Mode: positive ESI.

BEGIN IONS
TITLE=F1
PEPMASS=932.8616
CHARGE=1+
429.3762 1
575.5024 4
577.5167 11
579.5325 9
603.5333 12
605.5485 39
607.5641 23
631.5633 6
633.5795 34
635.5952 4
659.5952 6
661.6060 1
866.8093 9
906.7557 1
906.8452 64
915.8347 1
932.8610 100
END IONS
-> The ion is C59H114NO6+. Class: Glycerolipids. Observed at 668 s.
Peak formulas, by exact mass: 575.5024 C37H67O4+; 577.5167 C37H69O4+; 579.5325 C37H71O4+; 603.5333 C39H71O4+; 605.5485 C39H73O4+; 607.5641 C39H75O4+; 631.5633 C41H75O4+; 633.5795 C41H77O4+; 635.5952 C41H79O4+; 659.5952 C43H79O4+; 866.8093 C58H106O4+•; 906.8452 C57H112NO6+ (C2H2 lost); 932.8610 precursor

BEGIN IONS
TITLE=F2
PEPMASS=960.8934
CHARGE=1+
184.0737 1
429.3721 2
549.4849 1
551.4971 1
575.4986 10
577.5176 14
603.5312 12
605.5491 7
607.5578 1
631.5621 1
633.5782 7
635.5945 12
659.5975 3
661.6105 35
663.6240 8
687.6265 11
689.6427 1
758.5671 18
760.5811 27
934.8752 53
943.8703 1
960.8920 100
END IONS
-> The ion is C61H118NO6+. Class: Glycerolipids. Observed at 685 s.
Peak formulas, by exact mass: 577.5176 C37H69O4+; 603.5312 C39H71O4+; 605.5491 C39H73O4+; 633.5782 C41H77O4+; 635.5945 C41H79O4+; 659.5975 C43H79O4+; 661.6105 C43H81O4+; 663.6240 C43H83O4+; 687.6265 C45H83O4+; 934.8752 C59H116NO6+ (C2H2 lost); 960.8920 precursor

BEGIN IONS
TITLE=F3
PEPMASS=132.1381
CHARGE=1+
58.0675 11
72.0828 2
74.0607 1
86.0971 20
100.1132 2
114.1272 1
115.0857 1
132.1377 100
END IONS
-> The ion is C7H18NO+. Observed at 692 s.
Peak formulas, by exact mass: 74.0607 C3H8NO+ (C4H10 lost); 86.0971 C5H12N+ (C2H6O lost); 100.1132 C6H14N+ (CH4O lost); 114.1272 C7H16N+ (H2O lost); 132.1377 precursor

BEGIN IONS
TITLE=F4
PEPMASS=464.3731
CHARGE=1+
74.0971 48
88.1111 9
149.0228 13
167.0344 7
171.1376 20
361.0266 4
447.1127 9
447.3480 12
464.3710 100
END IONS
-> Best ion formula, uncertain: C28H50NO4+. Observed at 688 s.
Peak formulas, by exact mass: 74.0971 C4H12N+; 88.1111 C5H14N+; 149.0228 C8H5O3+; 167.0344 C8H7O4+; 171.1376 C10H19O2+; 447.3480 C28H47O4+ (NH3 lost); 464.3710 precursor

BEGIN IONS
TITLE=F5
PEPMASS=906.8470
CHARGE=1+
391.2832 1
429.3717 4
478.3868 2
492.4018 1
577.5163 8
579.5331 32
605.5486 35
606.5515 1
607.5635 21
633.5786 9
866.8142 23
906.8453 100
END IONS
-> The ion is C57H112NO6+. Class: Glycerolipids. Observed at 668 s.
Peak formulas, by exact mass: 429.3717 C29H49O2+; 478.3868 C29H52NO4+; 492.4018 C30H54NO4+; 577.5163 C37H69O4+; 579.5331 C37H71O4+; 605.5486 C39H73O4+; 607.5635 C39H75O4+; 633.5786 C41H77O4+; 866.8142 C54H108NO6+ (C3H4 lost); 906.8453 precursor

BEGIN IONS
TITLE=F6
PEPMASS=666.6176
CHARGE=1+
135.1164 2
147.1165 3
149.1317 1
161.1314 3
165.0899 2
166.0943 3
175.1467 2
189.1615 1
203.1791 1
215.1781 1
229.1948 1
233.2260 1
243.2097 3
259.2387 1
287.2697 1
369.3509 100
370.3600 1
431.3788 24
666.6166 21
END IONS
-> The ion is C45H80NO2+. Class: Steroids and steroid derivatives. Observed at 681 s.
Peak formulas, by exact mass: 369.3509 C27H45+; 431.3788 C28H49NO2+•; 666.6166 precursor

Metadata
Source: Homo sapiens
Material: plasma
Dataset: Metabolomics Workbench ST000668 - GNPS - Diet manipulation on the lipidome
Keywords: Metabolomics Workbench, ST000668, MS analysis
